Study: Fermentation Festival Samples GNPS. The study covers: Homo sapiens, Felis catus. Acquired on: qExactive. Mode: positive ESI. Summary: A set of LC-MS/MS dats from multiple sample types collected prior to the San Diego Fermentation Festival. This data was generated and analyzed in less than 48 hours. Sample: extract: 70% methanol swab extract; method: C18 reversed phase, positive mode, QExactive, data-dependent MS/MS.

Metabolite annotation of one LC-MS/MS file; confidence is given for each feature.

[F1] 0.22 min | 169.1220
strong (>30%): 107.086 [C8H11+] 151.112 [C10H15O+]
medium (5-30%): 109.101 [C8H13+] 123.117 [C9H15+] 133.101 [C10H13+] 169.122 [precursor]
weak (<5%): 105.070 [C8H9+] 109.065 [C7H9O+] 111.081 [C7H11O+]
-> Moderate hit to Geranic acid, CC(C)=CCCC(C)=CC(=O)O; C10H16O2 as [M+H]+. The formula is firmer than the structure. Compound class: Lipids and lipid-like molecules > Prenol lipids.

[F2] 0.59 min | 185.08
strong (>30%): 125.060 [C7H9O2+] 153.054 [C8H9O3+] 185.081 [precursor]
medium (5-30%): 107.086 109.065 110.036 114.956 115.964 116.972 117.980 121.101 125.096 139.111 149.096 154.062 [C8H10O3+•] 167.107 170.057
weak (<5%): 139.039 [C7H7O3+] 139.075 167.070
-> Tentative: 3,4,5-Trimethoxyphenol (C9H12O4, [M+H]+), O(C)c1c(OC)cc(O)cc1OC, or a close isomer.

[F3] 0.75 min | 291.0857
strong (>30%): 123.044 [C7H7O2+] 139.039 [C7H7O3+]
medium (5-30%): 147.044 [C9H7O2+] 165.054 [C9H9O3+] 207.065 [C11H11O4+]
-> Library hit: epicatechin; C15H14O6; [M+H]+; Oc1cc(O)c2c(c1)OC(c1ccc(O)c(O)c1)C(O)C2. Could also be 3`,4,4`,5,7-Pentahydroxyflavan (Oc1cc(O)c2c(c1)OC(c1ccc(O)c(O)c1)CC2O). Belongs to Phenylpropanoids and polyketides > Flavonoids.

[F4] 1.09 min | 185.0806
strong (>30%): 125.060 [C7H9O2+] 153.054 [C8H9O3+] 185.081 [precursor]
medium (5-30%): 154.062 [C8H10O3+•] 170.057
weak (<5%): 110.037 121.101
-> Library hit: 3,4,5-Trimethoxyphenol; C9H12O4; [M+H]+; COc1cc(O)cc(OC)c1OC.

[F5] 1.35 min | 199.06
strong (>30%): 140.047 [C7H8O3+•]
medium (5-30%): 123.044 [C7H7O2+] 155.070 [C8H11O3+] 181.049 [C9H9O4+]
-> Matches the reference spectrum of Syringic acid. Formula C9H10O5, ion [M+H]+, structure COc1cc(C(=O)O)cc(OC)c1O.

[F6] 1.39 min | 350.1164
strong (>30%): 106.065 [C7H8N+ from *C(N)c1ccccc1]
medium (5-30%): 114.001 [C4H4NOS+] 114.037 [C5H8NS+] 160.042 [C6H10NO2S+] 164.053 [C9H10NS+] 174.055 [C10H8NO2+] 192.047 [C10H10NOS+]
weak (<5%): 118.065 [C8H8N+]
-> [M+H]+, C16H19N3O4S, CC1(C)SC2C(NC(=O)C(N)c3ccccc3)C(=O)N2C1C(=O)O, Ampicillin [level 2]. Compound class: Lactams.

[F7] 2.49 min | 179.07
strong (>30%): 105.034 147.044 [C9H7O2+] 161.060 [C10H9O2+] 179.070 [precursor]
medium (5-30%): 105.070 [C8H9+] 119.049 [C8H7O+] 119.086 133.065 [C9H9O+] 133.101
weak (<5%): 123.044 [C7H7O2+] 137.096 161.096
-> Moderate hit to Coniferyl aldehyde, COc1cc(C=CC=O)ccc1O; C10H10O3 as [M+H]+. The formula is firmer than the structure. Class: Phenols.

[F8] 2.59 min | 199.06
strong (>30%): 140.047 [C7H8O3+•]
medium (5-30%): 123.044 [C7H7O2+] 155.070 [C8H11O3+] 181.049 [C9H9O4+]
-> Putatively Syringic acid (C9H10O5, [M+H]+): COc1cc(C(=O)O)cc(OC)c1O

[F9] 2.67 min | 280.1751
strong (>30%): 125.096 [C8H13O+] 189.112 227.127 [C12H19O4+] 245.138 [C12H21O5+]
medium (5-30%): 107.086 [C8H11+] 153.091 [C9H13O2+] 171.101 [C9H15O3+]
weak (<5%): 143.107
-> [M+NH4]+ of C12H22O6. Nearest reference: MG 9:1;O2; the fit is partial. Class: monoacylglycerol.

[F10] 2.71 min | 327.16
strong (>30%): 133.065 [C9H9O+] 137.060 [C8H9O2+ from *Cc1ccc(O)c(OC)c1] 163.075 [C10H11O2+]
medium (5-30%): 103.055 [C8H7+] 121.065 [C8H9O+] 131.049 [C9H7O+] 135.080 [C9H11O+] 145.065 [C10H9O+] 151.075 [C9H11O2+] 263.106 [C18H15O2+] 295.132 [C19H19O3+]
-> C20H26O6, seen as [M+H-2H2O]+. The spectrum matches Secoisolariciresinol, COc1cc(CC(CO)C(CO)Cc2ccc(O)c(OC)c2)ccc1O (MSI level 2).

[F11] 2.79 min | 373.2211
strong (>30%): 109.101 [C8H13+] 119.086 [C9H11+] 135.117 [C10H15+] 175.148 [C13H19+] 193.158 [C13H21O+] 211.169 [C13H23O2+]
medium (5-30%): 107.086 [C8H11+] 121.101 123.081 [C8H11O+] 123.117 [C9H15+] 133.101 [C10H13+] 137.096 [C9H13O+] 149.132 [C11H17+] 151.112 [C10H15O+] 151.148 [C11H19+] 165.164 [C12H21+]
-> [M+H]+ of 3,5,5-Trimethyl-4-[3-(beta-D-glucopyranosyloxy)butyl]-2-cyclohexene-1-one (C19H32O7); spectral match. CC1=CC(=O)CC(C)(C)C1CCC(C)OC1OC(CO)C(O)C(O)C1O The spectrum does not separate it from CC1=C(CCC(C)OC2OC(CO)C(O)C(O)C2O)C(C)(C)CC(=O)C1.

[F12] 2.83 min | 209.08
strong (>30%): 106.042 [C7H6O+•] 121.065 [C8H9O+] 123.080 [C8H11O+] 133.101 145.101 149.060 [C9H9O2+] 153.091 [C9H13O2+] 163.112 177.055 [C10H9O3+] 191.106
medium (5-30%): 105.070 [C8H9+] 107.086 [C8H11+] 109.065 [C7H9O+] 109.102 [C8H13+] 111.044 [C6H7O2+] 111.081 [C7H11O+] 119.086 [C9H11+] 121.101 125.060 [C7H9O2+] 131.085 [C10H11+] 135.117 149.096 151.111 173.132 181.086 [C10H13O3+] 191.070 [C11H11O3+] 191.143 209.081 [precursor]
-> C11H14O5, seen as [M+H-H2O]+. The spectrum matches Genipin, COC(=O)C1=COC(O)C2C(CO)=CCC12 (MSI level 2). Class: Lipids and lipid-like molecules / Prenol lipids.

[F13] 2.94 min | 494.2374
strong (>30%): 107.049 [C7H7O+] 133.065 [C9H9O+] 279.137 297.148 [C19H21O3+]
medium (5-30%): 149.059 [C9H9O2+] 177.091 [C11H13O2+] 191.106 [C12H15O2+] 211.075 223.075 237.090 251.106 261.127
-> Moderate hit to 1,7-bis(4-hydroxyphenyl)-5-[(2R,3R,4S,5S,6R)-3,4,5-trihydroxy-6-(hydroxymethyl)oxan-2-yl]oxyheptan-3-one, O=C(CCc1ccc(O)cc1)CC(CCc1ccc(O)cc1)OC1OC(CO)C(O)C(O)C1O; C25H32O9 as [M+NH4]+. The formula is firmer than the structure.

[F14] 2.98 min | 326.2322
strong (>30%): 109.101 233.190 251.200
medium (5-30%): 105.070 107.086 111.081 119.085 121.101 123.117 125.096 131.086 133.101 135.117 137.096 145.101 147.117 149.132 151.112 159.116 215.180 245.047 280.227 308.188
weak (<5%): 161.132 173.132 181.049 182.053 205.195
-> Not annotated.

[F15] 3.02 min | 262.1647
strong (>30%): 163.112 [C11H15O+] 181.122 [C11H17O2+] 191.106 [C12H15O2+] 209.117 [C12H17O3+] 227.128 [C12H19O4+]
medium (5-30%): 107.086 [C8H11+] 109.101 [C8H13+] 111.044 [C6H7O2+] 132.016 149.024 150.027 173.096 [C12H13O+] 221.995
weak (<5%): 104.909 120.081 133.101 135.118 153.126 [C10H17O+] 159.915 176.079 238.150 243.200
-> Level 3: C12H20O5 | [M+NH4]+ | 4-Oxododecanedioic acid or isomer | O=C(O)CCCCCCCC(=O)CCC(=O)O. Class: Keto acids and derivatives.

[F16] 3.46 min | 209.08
strong (>30%): 106.042 [C7H6O+•] 121.065 [C8H9O+] 149.060 [C9H9O2+] 177.054 [C10H9O3+]
medium (5-30%): 103.054 [C8H7+] 107.049 [C7H7O+] 107.086 [C8H11+] 109.065 [C7H9O+] 121.101 123.081 [C8H11O+] 125.060 [C7H9O2+] 125.096 131.085 [C10H11+] 133.101 134.036 135.080 [C9H11O+] 145.101 149.096 149.133 151.111 153.054 [C8H9O3+] 153.091 [C9H13O2+] 163.112 173.132 181.086 [C10H13O3+] 191.106 191.143 209.080 [precursor]
-> Putatively Genipin (C11H14O5, [M+H-H2O]+): COC(=O)C1=COC(O)C2C(CO)=CCC12. Belongs to Lipids and lipid-like molecules / Prenol lipids.

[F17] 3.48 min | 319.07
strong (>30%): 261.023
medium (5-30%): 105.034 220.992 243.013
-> Not annotated.

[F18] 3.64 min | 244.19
strong (>30%): 180.174 [C12H22N+] 226.180 [C13H24NO2+]
medium (5-30%): 163.148 [C12H19+] 173.132 [C13H17+] 181.158 [C12H21O+] 198.185 [C12H24NO+] 208.169
weak (<5%): 107.086 [C8H11+] 121.101
-> C13H25NO3, [M+H]+: N-Undecanoylglycine or an isomer (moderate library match). CCCCCCCCCCC(=O)NCC(=O)O The spectrum does not place double bonds or branches.

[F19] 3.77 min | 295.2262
strong (>30%): 105.070 [C8H9+] 107.086 [C8H11+] 109.101 [C8H13+] 111.081 [C7H11O+] 121.101 125.096 133.101 [C10H13+] 135.117 [C10H15+] 147.117 [C11H15+] 151.112 [C10H15O+] 161.132 [C12H17+] 165.127 [C11H17O+] 277.216 [C18H29O2+]
medium (5-30%): 113.096 119.086 [C9H11+] 123.081 123.117 [C9H15+] 137.096 [C9H13O+] 139.112 [C9H15O+] 145.101 [C11H13+] 149.132 [C11H17+] 163.111 [C11H15O+] 179.143 [C12H19O+] 231.210 [C17H27+] 241.194 [C18H25+] 249.221 [C17H29O+] 259.205 [C18H27O+] 295.226 [precursor]
-> C18H30O3, [M+H]+: FA 18:3;O or an isomer (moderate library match). (fatty acid)

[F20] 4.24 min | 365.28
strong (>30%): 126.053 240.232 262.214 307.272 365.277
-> No annotation.

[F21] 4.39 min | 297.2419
strong (>30%): 107.086 [C8H11+] 109.101 [C8H13+] 121.101 123.117 [C9H15+] 133.101 [C10H13+] 135.117 [C10H15+] 137.132 [C10H17+] 147.117 [C11H15+] 149.132 [C11H17+] 161.132 [C12H17+] 243.210 [C18H27+] 261.221 [C18H29O+] 279.231 [C18H31O2+]
medium (5-30%): 105.070 113.096 [C7H13O+] 119.086 123.081 125.096 [C8H13O+] 131.085 [C10H11+] 139.112 [C9H15O+] 145.101 [C11H13+] 149.096 [C10H13O+] 153.127 [C10H17O+] 159.117 [C12H15+] 163.112 163.148 [C12H19+] 173.132 279.195
-> C18H32O3, [M+H]+: FA 18:2;O or an isomer (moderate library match).

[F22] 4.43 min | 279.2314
strong (>30%): 107.086 [C8H11+] 109.101 [C8H13+] 113.096 121.101 123.117 [C9H15+] 127.112 133.101 [C10H13+] 135.117 [C10H15+] 149.023 149.132 [C11H17+] 261.221 [C18H29O+] 279.231 [precursor]
medium (5-30%): 119.086 [C9H11+] 131.085 [C10H11+] 137.132 [C10H17+] 145.101 [C11H13+] 147.117 [C11H15+] 149.096 [C10H13O+] 151.148 [C11H19+] 153.127 159.117 161.133 [C12H17+] 163.112 [C11H15O+] 163.148 [C12H19+] 173.133 177.127 [C12H17O+] 233.226 [C17H29+] 243.210 [C18H27+]
-> Tentative: FA 18:3 (C18H30O2, [M+H]+). May be an in-source fragment of F21.
